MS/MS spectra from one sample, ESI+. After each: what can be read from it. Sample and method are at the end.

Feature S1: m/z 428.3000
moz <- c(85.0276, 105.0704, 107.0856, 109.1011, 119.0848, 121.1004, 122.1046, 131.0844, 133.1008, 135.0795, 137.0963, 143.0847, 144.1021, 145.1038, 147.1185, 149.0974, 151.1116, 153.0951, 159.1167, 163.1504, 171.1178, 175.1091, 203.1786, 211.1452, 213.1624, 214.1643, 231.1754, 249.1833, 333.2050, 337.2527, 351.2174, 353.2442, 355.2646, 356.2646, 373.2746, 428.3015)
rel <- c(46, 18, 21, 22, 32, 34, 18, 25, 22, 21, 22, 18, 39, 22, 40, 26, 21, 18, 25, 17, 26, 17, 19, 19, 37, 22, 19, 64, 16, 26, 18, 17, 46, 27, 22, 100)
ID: Fragments are those of a acylcarnitine. Mass fits CAR 16:2;O2, C23H41NO6, as [M+H]+. Only the carbons, unsaturation and extra oxygens of the chain are known. Elutes at 150 s.
Annotated peaks: 85.0276 C4H5O2+; 105.0704 C8H9+; 107.0856 C8H11+; 109.1011 C8H13+; 119.0848 C9H11+; 121.1004 C9H13+; 133.1008 C10H13+; 135.0795 C9H11O+; 137.0963 C9H13O+; 143.0847 C11H11+; 144.1021 C7H14NO2+; 149.0974 C10H13O+; 151.1116 C10H15O+; 159.1167 C12H15+; 171.1178 C13H15+; 203.1786 C15H23+; 213.1624 C16H21+; 231.1754 C16H23O+; 249.1833 C16H25O2+; 333.2050 C20H29O4+; 351.2174 C20H31O5+; 428.3015 C23H42NO6+ precursor

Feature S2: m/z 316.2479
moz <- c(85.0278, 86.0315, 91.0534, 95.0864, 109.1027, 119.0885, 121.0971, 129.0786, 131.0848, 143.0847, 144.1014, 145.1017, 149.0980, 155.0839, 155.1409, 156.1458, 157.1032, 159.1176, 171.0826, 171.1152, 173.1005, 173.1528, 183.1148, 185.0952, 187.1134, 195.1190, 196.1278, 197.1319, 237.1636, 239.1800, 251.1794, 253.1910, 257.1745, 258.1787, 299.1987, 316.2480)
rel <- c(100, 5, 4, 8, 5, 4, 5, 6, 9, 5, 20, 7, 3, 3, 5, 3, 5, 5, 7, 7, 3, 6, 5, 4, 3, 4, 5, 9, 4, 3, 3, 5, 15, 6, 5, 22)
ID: Fragments are those of a acylcarnitine. Mass fits CAR 10:0, C17H33NO4, as [M+H]+. Elutes at 152 s.
Annotated peaks: 85.0278 C4H5O2+; 91.0534 C7H7+; 95.0864 C7H11+; 131.0848 C10H11+; 143.0847 C11H11+; 144.1014 C7H14NO2+; 145.1017 C11H13+; 159.1176 C12H15+; 173.1528 C10H21O2+; 257.1745 C14H25O4+; 316.2480 C17H34NO4+ precursor

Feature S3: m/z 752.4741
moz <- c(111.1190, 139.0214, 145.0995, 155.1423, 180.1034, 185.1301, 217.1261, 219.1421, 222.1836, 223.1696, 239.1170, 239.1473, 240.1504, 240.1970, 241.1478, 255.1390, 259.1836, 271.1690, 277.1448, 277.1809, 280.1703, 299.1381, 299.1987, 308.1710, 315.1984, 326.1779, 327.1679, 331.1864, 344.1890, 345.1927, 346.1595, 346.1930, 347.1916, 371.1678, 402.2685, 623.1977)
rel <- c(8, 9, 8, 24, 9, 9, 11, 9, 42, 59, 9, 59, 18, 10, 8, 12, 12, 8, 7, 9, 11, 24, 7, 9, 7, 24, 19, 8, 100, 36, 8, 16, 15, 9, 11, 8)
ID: No confident match or formula. Elutes at 154 s.

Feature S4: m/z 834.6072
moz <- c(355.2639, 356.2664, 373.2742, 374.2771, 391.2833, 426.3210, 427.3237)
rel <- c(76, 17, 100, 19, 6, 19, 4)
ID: Composition C48H84NO10+; not identified further. Class: Steroids and steroid derivatives. Elutes at 158 s.
Annotated peaks: 355.2639 C24H35O2+; 373.2742 C24H37O3+; 391.2833 C24H39O4+; 426.3210 C24H44NO5+

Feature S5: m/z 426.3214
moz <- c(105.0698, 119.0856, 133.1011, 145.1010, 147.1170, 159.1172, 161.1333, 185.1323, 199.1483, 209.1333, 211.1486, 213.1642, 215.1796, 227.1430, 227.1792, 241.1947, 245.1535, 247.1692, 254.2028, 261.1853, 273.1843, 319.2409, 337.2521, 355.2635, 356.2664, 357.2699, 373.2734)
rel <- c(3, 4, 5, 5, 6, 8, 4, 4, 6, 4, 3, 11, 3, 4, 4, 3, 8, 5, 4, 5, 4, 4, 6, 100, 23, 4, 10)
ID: C24H40O5, [M+NH4]+: cholic acid or an isomer (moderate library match). CC(CCC(=O)O)C1CCC2C3C(O)CC4CC(O)CCC4(C)C3CC(O)C12C May be an in-source fragment of S4. Elutes at 158 s.
Annotated peaks: 105.0698 C8H9+; 119.0856 C9H11+; 133.1011 C10H13+; 145.1010 C11H13+; 147.1170 C11H15+; 159.1172 C12H15+; 161.1333 C12H17+; 185.1323 C14H17+; 199.1483 C15H19+; 209.1333 C16H17+; 211.1486 C16H19+; 213.1642 C16H21+; 215.1796 C16H23+; 227.1430 C16H19O+; 227.1792 C17H23+; 337.2521 C24H33O+; 355.2635 C24H35O2+

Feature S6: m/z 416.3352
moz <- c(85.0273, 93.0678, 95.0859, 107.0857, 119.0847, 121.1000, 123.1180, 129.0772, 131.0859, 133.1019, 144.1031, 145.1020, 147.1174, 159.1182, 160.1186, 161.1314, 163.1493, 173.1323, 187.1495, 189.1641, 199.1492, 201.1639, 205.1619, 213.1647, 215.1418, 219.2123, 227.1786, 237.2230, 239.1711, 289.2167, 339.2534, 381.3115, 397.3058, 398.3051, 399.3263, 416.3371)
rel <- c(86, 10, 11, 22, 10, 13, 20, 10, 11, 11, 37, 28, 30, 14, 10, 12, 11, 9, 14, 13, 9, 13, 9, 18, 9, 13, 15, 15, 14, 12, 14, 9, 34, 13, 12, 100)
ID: acylcarnitine; CAR 16:0;O; C23H45NO5; [M+H]+. Elutes at 161 s.
Annotated peaks: 85.0273 C4H5O2+; 95.0859 C7H11+; 107.0857 C8H11+; 119.0847 C9H11+; 123.1180 C9H15+; 131.0859 C10H11+; 133.1019 C10H13+; 144.1031 C7H14NO2+; 145.1020 C11H13+; 147.1174 C11H15+; 159.1182 C12H15+; 161.1314 C12H17+; 163.1493 C12H19+; 173.1323 C13H17+; 187.1495 C14H19+; 189.1641 C14H21+; 199.1492 C15H19+; 201.1639 C15H21+; 213.1647 C16H21+; 215.1418 C15H19O+; 219.2123 C16H27+; 227.1786 C17H23+; 237.2230 C16H29O+; 339.2534 C20H35O4+; 416.3371 C23H46NO5+ precursor

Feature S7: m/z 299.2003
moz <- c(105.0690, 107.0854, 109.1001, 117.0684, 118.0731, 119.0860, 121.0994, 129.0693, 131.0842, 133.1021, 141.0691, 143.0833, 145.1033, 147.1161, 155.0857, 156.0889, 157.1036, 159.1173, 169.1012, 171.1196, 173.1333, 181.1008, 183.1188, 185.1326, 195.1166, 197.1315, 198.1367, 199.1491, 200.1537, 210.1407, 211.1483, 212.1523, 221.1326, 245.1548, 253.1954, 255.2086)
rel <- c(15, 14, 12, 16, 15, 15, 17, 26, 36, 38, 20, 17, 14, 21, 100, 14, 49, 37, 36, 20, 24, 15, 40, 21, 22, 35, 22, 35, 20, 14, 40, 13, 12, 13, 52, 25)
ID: Composition C20H27O2+; not identified further. Class: Prenol lipids. Elutes at 161 s.
Ranked candidates: 0.32 CC(C)c1ccc2c(c1)C(O)CC1C(C)(C(=O)O)CCCC21C as [M+H-H2O]+; 0.04 CC(C)c1ccc2c(c1)C=CC1C(C)(C(=O)O)CCCC21C as [M+H]+; 0.03 CC(C)c1ccc2c(c1)CCC1C(C)(C(=O)O)CCC(O)C21C as [M+H-H2O]+; 0.61 not listed
Annotated peaks: 105.0690 C8H9+; 107.0854 C8H11+; 109.1001 C8H13+; 119.0860 C9H11+; 129.0693 C10H9+; 133.1021 C10H13+; 141.0691 C11H9+; 147.1161 C11H15+; 155.0857 C12H11+; 159.1173 C12H15+; 169.1012 C13H13+; 173.1333 C13H17+; 181.1008 C14H13+; 185.1326 C14H17+; 195.1166 C15H15+; 197.1315 C15H17+; 199.1491 C15H19+; 210.1407 C16H18+•; 211.1483 C16H19+; 221.1326 C17H17+; 245.1548 C16H21O2+; 253.1954 C19H25+

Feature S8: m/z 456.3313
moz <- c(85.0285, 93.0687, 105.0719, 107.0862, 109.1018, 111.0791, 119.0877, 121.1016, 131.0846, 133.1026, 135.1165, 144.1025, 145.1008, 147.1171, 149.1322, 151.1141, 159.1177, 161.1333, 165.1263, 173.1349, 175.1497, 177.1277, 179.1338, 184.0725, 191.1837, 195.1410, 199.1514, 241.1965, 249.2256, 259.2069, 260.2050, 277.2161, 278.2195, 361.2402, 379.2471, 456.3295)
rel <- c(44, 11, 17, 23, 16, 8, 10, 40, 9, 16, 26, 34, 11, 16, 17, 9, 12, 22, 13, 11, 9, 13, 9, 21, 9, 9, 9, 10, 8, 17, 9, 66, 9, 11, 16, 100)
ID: Level 3: CAR 18:2;O2 | C25H45NO6 | [M+H]+. Elutes at 166 s.
Annotated peaks: 85.0285 C4H5O2+; 107.0862 C8H11+; 109.1018 C8H13+; 121.1016 C9H13+; 131.0846 C10H11+; 135.1165 C10H15+; 144.1025 C7H14NO2+; 145.1008 C11H13+; 147.1171 C11H15+; 149.1322 C11H17+; 159.1177 C12H15+; 161.1333 C12H17+; 165.1263 C11H17O+; 177.1277 C12H17O+; 184.0725 C9H12O4+•; 241.1965 C18H25+; 277.2161 C18H29O2+; 361.2402 C22H33O4+; 379.2471 C22H35O5+; 456.3295 C25H46NO6+ precursor

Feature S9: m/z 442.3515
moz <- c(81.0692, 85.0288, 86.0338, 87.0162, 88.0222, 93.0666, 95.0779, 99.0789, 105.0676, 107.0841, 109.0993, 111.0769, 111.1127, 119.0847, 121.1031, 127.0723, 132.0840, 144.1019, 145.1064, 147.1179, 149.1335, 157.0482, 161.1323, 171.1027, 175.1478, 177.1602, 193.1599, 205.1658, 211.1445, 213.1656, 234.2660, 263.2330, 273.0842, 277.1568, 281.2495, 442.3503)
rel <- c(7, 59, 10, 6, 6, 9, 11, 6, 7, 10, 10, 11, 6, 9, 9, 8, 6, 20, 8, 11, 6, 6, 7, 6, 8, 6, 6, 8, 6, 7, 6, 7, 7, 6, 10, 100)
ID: CAR 18:1;O, C25H47NO5, [M+H]+; acylcarnitine by its class-specific fragments. Elutes at 169 s.
Annotated peaks: 81.0692 C6H9+; 85.0288 C4H5O2+; 119.0847 C9H11+; 144.1019 C7H14NO2+; 147.1179 C11H15+; 149.1335 C11H17+; 161.1323 C12H17+; 171.1027 C9H15O3+; 175.1478 C13H19+; 193.1599 C13H21O+; 213.1656 C16H21+; 281.2495 C18H33O2+; 442.3503 C25H48NO5+ precursor

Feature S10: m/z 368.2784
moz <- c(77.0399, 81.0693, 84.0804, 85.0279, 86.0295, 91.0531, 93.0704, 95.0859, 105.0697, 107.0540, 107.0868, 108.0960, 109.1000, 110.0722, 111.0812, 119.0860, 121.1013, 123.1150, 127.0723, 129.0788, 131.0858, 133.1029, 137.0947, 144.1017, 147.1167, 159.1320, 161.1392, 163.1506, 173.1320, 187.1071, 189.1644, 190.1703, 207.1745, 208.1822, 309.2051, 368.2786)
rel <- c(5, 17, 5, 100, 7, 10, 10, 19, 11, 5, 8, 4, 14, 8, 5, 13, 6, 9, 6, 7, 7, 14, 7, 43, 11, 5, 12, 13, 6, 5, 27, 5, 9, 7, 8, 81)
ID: [M+H]+ of CAR 14:2, C21H37NO4 (rule-based lipid annotation). Elutes at 170 s.
Annotated peaks: 77.0399 C6H5+; 81.0693 C6H9+; 84.0804 C5H10N+; 85.0279 C4H5O2+; 91.0531 C7H7+; 93.0704 C7H9+; 95.0859 C7H11+; 105.0697 C8H9+; 107.0868 C8H11+; 111.0812 C7H11O+; 119.0860 C9H11+; 121.1013 C9H13+; 131.0858 C10H11+; 144.1017 C7H14NO2+; 147.1167 C11H15+; 173.1320 C13H17+; 189.1644 C14H21+; 207.1745 C14H23O+; 309.2051 C18H29O4+; 368.2786 C21H38NO4+ precursor

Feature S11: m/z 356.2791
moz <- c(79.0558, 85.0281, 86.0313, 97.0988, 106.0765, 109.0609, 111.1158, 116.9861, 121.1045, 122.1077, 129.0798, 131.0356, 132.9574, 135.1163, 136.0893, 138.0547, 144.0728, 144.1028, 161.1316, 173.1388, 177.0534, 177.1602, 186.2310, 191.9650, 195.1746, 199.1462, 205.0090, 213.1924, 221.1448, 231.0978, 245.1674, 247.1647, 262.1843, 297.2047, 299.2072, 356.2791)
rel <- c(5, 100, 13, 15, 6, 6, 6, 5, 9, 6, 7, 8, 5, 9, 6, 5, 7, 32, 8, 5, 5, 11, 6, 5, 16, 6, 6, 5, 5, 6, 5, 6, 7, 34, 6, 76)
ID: Lipid: CAR 13:1 (C20H37NO4, [M+H]+). Elutes at 171 s.
Annotated peaks: 85.0281 C4H5O2+; 111.1158 C8H15+; 135.1163 C10H15+; 138.0547 C7H8NO2+; 144.1028 C7H14NO2+; 161.1316 C12H17+; 195.1746 C13H23O+; 297.2047 C17H29O4+; 356.2791 C20H38NO4+ precursor

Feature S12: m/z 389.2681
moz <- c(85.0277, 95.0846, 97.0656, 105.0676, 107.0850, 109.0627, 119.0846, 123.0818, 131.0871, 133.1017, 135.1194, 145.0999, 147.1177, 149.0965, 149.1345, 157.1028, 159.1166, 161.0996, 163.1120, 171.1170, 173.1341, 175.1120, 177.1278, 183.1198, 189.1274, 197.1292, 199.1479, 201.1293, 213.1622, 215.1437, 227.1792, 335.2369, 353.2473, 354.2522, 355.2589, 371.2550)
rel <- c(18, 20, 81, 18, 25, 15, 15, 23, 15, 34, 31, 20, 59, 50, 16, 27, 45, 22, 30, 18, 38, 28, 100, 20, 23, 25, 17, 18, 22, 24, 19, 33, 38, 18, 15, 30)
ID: Composition C24H37O4+; not identified further. Class: Steroids and steroid derivatives. Elutes at 171 s.
Annotated peaks: 85.0277 C4H5O2+; 95.0846 C7H11+; 97.0656 C6H9O+; 107.0850 C8H11+; 119.0846 C9H11+; 123.0818 C8H11O+; 133.1017 C10H13+; 147.1177 C11H15+; 149.0965 C10H13O+; 159.1166 C12H15+; 163.1120 C11H15O+; 171.1170 C13H15+; 175.1120 C12H15O+; 177.1278 C12H17O+; 189.1274 C13H17O+; 199.1479 C15H19+; 215.1437 C15H19O+; 227.1792 C17H23+; 335.2369 C24H31O+; 353.2473 C24H33O2+

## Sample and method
Organism: Mus musculus
Mass spectrometer: impact
Material: feces
Genotype: ApoE knockout
Title: ApoE-Knockout Mice Hypoxia Antibiotics
MassIVE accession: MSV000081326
